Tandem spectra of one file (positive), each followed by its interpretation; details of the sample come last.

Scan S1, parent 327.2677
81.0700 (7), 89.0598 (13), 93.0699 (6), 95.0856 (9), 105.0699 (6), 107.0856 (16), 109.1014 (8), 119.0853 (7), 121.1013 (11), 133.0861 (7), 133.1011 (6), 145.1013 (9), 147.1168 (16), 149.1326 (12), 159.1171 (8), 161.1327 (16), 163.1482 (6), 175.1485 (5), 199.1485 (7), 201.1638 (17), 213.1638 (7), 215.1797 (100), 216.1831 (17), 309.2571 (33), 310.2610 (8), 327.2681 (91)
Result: Composition C23H35O+; not identified further. Class: Steroids and steroid derivatives. Retention 4.5 min.

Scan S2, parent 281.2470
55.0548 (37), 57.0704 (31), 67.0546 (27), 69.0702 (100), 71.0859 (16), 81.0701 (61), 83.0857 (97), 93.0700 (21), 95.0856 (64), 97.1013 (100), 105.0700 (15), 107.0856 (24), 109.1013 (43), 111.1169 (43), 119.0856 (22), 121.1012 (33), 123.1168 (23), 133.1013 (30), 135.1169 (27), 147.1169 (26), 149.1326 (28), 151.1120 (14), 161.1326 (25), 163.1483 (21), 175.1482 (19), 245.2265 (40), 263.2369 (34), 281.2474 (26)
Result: Fragments: 111.1169 C8H15+, 97.1013 C7H13+, 95.0856 C7H11+, 83.0857 C6H11+, 81.0701 C6H9+, 69.0702 C5H9+. Composition C18H33O2+; not identified further. Class: Fatty Acyls. Retention 4.5 min.

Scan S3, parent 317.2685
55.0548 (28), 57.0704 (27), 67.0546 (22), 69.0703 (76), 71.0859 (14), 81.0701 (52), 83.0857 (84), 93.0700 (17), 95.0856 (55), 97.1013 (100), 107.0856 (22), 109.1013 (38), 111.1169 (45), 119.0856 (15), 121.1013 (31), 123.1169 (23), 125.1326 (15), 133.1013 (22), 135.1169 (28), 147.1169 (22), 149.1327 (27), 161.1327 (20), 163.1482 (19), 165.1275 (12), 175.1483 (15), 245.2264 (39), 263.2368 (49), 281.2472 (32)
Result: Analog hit: 8-hydroxy-8-(3-octyloxiran-2-yl)octanoic acid | CCCCCCCCC1OC1C(O)CCCCCCC(=O)O | [M+H]+ | delta +2.0157 | +H2. Likely C18H36O4, observed as [M+H]+. The link is tentative. Retention 4.5 min.

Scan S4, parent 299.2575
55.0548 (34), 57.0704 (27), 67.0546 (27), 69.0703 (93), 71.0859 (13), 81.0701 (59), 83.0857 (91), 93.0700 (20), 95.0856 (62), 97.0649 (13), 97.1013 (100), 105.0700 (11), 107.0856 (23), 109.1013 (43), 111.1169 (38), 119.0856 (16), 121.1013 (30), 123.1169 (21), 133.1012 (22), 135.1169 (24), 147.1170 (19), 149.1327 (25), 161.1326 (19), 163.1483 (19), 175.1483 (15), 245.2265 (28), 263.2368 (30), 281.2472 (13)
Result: Composition C18H35O3+; not identified further. Retention 4.5 min.

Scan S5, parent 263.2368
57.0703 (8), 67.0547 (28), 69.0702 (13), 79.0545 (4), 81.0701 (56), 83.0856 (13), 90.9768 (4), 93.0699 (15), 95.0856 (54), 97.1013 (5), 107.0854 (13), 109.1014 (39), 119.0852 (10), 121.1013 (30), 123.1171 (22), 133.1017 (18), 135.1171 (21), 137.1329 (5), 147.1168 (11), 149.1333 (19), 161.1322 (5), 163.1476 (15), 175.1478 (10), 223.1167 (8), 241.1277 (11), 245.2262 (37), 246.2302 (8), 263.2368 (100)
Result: Composition C18H31O+; not identified further. Retention 4.5 min.

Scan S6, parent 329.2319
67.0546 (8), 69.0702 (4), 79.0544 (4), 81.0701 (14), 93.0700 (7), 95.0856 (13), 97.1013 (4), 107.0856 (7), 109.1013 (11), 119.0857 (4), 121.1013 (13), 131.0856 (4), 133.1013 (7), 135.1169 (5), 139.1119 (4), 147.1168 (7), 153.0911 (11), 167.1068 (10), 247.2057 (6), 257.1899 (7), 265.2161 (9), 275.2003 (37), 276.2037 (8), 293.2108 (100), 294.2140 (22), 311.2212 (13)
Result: Composition C18H33O5+; not identified further. Class: Fatty Acyls. Retention 4.5 min.

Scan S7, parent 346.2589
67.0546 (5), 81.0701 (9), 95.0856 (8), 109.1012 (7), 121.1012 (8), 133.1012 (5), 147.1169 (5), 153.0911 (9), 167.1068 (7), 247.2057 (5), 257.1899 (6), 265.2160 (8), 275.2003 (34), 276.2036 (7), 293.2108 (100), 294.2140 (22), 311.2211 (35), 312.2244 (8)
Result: Assigned ions: 311.2211 C18H31O4+, 293.2108 C18H29O3+, 275.2003 C18H27O2+. C18H36NO5+; most likely C18H32O5 as [M+NH4]+. No structure assigned. Class: Fatty Acyls. Retention 4.5 min.

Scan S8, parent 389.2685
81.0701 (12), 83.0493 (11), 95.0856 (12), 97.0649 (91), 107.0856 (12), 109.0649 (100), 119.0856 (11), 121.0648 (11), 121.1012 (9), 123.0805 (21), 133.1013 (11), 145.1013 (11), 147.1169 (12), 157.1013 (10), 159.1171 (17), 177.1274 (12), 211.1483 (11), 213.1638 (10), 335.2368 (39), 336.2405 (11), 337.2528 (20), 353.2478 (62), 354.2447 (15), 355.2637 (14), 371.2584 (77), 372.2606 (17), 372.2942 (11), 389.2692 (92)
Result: Fragments: 371.2584 C24H35O3+, 353.2478 C24H33O2+, 109.0649 C7H9O+, 97.0649 C6H9O+. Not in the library, but it fragments like Algestone (CC(=O)C1(O)C(O)CC2C3CC=C4CC(=O)CCC4(C)C3CCC21C) offset by +42.0470 = +C3H6. Likely C24H36O4, observed as [M+H]+. The link is tentative. Retention 4.6 min.

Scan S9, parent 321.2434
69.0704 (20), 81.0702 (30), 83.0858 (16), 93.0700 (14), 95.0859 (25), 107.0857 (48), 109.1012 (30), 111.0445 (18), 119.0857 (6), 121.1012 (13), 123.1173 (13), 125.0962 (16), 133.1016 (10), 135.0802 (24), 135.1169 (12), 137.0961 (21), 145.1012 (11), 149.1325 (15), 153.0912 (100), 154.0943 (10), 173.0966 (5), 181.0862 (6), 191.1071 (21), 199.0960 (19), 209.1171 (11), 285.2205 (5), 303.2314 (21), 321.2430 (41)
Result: Fragment formulas: 153.0912 C9H13O2+, 109.1012 C8H13+, 107.0857 C8H11+, 81.0702 C6H9+. Composition C20H33O3+; not identified further. Retention 4.6 min.

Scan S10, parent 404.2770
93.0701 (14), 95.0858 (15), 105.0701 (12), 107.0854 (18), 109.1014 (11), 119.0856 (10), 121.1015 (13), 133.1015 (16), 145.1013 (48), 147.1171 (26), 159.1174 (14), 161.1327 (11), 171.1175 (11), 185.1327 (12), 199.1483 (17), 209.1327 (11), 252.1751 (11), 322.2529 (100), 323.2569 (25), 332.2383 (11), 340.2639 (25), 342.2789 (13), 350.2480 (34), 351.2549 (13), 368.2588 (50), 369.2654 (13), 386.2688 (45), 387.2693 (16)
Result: Main product ions: 368.2588 C24H34NO2+, 322.2529 C23H32N+, 145.1013 C11H13+. Composition C24H38NO4+; not identified further. Retention 4.6 min.

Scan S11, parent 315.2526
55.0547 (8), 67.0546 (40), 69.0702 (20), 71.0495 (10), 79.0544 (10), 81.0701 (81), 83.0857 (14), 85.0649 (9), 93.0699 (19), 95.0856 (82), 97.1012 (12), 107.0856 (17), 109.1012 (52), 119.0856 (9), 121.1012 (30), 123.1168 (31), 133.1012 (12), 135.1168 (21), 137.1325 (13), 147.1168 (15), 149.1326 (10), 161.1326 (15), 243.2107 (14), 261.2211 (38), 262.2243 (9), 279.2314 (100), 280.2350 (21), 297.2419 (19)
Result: Fragment formulas: 279.2314 C18H31O2+, 261.2211 C18H29O+, 109.1012 C8H13+, 95.0856 C7H11+, 81.0701 C6H9+, 67.0546 C5H7+. C18H35O4+; most likely C18H34O4 as [M+H]+. No structure assigned. Retention 4.6 min.
Candidates for C18H34O4 [M+H]+, with the chance of each: 18-hydroxy-(9,10)-epoxy-octadecanoate, O=C(O)CCCCCCCC1OC1CCCCCCCCO 0.10; not listed 0.90

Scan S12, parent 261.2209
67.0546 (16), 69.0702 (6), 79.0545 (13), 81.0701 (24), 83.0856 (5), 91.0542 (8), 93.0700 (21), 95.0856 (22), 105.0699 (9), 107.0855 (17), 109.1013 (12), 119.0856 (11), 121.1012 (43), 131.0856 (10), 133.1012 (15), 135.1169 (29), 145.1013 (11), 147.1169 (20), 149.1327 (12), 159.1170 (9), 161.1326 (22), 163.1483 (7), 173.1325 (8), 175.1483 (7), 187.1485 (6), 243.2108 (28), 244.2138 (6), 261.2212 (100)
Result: Composition C18H29O+; not identified further. Retention 4.7 min.

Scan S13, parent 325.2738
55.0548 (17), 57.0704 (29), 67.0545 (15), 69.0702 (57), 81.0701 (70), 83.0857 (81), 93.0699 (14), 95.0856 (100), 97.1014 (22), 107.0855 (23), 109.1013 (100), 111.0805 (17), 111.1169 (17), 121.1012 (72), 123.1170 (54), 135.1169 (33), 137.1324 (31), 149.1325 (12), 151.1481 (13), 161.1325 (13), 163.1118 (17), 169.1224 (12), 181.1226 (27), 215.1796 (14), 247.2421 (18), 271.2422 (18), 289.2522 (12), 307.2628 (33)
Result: Fragments: 109.1013 C8H13+, 95.0856 C7H11+, 83.0857 C6H11+. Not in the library, but it fragments like FA 16:1 offset by +70.0419 = +C4H6O. That gives C20H36O3 ([M+H]+). The formula is firmer than the structure. Retention 4.7 min.

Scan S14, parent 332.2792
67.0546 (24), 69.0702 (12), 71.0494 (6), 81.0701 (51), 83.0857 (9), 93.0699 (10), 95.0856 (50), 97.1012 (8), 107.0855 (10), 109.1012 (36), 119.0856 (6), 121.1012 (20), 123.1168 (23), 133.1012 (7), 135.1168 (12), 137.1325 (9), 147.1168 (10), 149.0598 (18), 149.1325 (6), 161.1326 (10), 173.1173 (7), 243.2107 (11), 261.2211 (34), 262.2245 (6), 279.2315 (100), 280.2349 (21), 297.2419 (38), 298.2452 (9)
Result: C18H38NO4+; most likely C18H34O4 as [M+NH4]+. No structure assigned. Retention 4.7 min.

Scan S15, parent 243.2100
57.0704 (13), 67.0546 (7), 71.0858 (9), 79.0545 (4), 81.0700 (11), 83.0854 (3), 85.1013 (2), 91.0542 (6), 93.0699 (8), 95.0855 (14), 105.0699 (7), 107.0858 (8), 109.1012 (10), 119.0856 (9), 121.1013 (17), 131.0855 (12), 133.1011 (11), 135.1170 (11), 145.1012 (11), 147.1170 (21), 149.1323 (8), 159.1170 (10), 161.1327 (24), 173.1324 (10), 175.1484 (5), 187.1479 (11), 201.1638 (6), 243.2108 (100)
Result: Composition C18H27+; not identified further. Retention 4.7 min.
Candidates for C18H28O [M+H-H2O]+, with the chance of each: CCC=CCC=CCC=CC=CC(O)CC=CCC (in silico) 0.04; CCC=CCC=CC=CC(O)CC=CCC=CCC (in silico) 0.03; CCC=CCC=CCC=CCC=CC=CC(O)CC (in silico) 0.03; not listed 0.90

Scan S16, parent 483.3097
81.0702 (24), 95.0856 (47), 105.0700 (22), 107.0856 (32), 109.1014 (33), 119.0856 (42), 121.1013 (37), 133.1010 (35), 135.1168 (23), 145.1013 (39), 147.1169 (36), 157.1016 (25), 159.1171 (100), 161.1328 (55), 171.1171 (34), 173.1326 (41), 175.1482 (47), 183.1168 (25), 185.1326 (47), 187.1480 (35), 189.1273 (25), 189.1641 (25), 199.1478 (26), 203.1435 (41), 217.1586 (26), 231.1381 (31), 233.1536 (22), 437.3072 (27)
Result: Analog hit: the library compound | C#CCOC(=O)C1(C)CCC2(C)CCC3(C)C(=C2C1)CC(=O)C1C2(C)CCC(OC(C)=O)C(C)(C)C2CCC13C | [M+H]+ | delta -68.0626 | -C5H8. That gives C30H42O5 ([M+H]+). Treat the relationship as a lead only. Retention 4.7 min.

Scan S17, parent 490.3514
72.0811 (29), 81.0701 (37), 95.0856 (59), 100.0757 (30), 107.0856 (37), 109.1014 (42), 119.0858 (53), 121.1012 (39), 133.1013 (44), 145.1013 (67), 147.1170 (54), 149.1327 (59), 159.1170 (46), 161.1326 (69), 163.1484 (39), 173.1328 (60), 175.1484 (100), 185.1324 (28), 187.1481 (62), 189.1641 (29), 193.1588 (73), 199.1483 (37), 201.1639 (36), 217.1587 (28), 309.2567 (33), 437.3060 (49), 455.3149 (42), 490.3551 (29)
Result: Peaks explained: 193.1588 C13H21O+, 175.1484 C13H19+, 161.1326 C12H17+, 145.1013 C11H13+. Composition C29H48NO5+; not identified further. Retention 4.7 min.

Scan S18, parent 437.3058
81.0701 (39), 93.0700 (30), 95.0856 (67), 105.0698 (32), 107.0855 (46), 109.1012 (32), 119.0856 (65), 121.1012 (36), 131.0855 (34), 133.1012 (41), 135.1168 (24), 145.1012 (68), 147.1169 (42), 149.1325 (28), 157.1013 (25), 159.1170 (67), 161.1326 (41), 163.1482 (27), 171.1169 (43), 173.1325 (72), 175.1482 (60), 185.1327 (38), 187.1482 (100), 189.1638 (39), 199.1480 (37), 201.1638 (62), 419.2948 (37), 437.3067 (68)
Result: Composition C29H41O3+; not identified further. Retention 4.7 min.

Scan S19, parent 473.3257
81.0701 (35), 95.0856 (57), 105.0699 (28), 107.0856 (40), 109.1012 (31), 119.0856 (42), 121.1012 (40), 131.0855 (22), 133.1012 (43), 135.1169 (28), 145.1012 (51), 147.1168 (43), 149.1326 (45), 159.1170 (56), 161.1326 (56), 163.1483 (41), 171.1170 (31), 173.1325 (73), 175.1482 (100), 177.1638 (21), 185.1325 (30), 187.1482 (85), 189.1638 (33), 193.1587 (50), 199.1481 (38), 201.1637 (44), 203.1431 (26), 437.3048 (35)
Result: Fragments: 187.1482 C14H19+, 175.1482 C13H19+, 173.1325 C13H17+. C29H45O5+; most likely C29H44O5 as [M+H]+. No structure assigned. Retention 4.7 min.

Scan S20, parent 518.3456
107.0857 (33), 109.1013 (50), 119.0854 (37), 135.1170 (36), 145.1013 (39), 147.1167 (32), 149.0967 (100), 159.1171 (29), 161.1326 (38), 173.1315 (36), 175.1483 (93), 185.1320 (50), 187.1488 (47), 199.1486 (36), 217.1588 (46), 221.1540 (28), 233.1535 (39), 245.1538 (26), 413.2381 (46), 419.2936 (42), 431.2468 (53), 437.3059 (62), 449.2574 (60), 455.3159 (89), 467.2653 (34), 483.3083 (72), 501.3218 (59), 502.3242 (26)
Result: Composition C30H48NO6+; not identified further. Retention 4.7 min.

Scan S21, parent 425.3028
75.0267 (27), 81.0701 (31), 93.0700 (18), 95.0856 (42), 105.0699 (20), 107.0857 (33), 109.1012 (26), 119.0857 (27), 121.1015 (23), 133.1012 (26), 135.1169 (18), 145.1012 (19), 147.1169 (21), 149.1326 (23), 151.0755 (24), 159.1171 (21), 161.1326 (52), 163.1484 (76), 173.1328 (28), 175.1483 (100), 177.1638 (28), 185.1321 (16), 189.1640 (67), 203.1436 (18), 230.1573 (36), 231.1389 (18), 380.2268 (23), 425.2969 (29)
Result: Fragment formulas: 189.1640 C14H21+, 175.1483 C13H19+, 163.1484 C12H19+. Composition C28H41O3+; not identified further. Retention 4.7 min.

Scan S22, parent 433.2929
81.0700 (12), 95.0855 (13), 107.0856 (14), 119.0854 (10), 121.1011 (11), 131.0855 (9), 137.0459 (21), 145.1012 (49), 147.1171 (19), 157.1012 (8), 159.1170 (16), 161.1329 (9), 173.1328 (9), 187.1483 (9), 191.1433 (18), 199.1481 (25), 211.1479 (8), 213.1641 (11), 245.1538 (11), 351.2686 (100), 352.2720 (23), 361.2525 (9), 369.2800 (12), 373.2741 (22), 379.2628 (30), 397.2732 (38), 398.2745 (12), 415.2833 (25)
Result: Fragments: 397.2732 C26H37O3+, 351.2686 C25H35O+, 145.1012 C11H13+. Level 3: related to the [M+H]+ ion of 12-Ketolithocholic acid, CC(CCC(=O)O)C1CCC2C3CCC4CC(O)CCC4(C)C3CC(=O)C12C, with +C2H2O (+42.0106 Da). That gives C26H40O5 ([M+H]+). Probably an acetyl group added; the site is not known. The scaffold is a hypothesis. Retention 4.7 min.

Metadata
Organism or sample type: Mus musculus
MS platform: QExactive
Time: 1 week
Strain: DBA/2J
Material: feces
Project: Mouse Paroxetine administration
Repository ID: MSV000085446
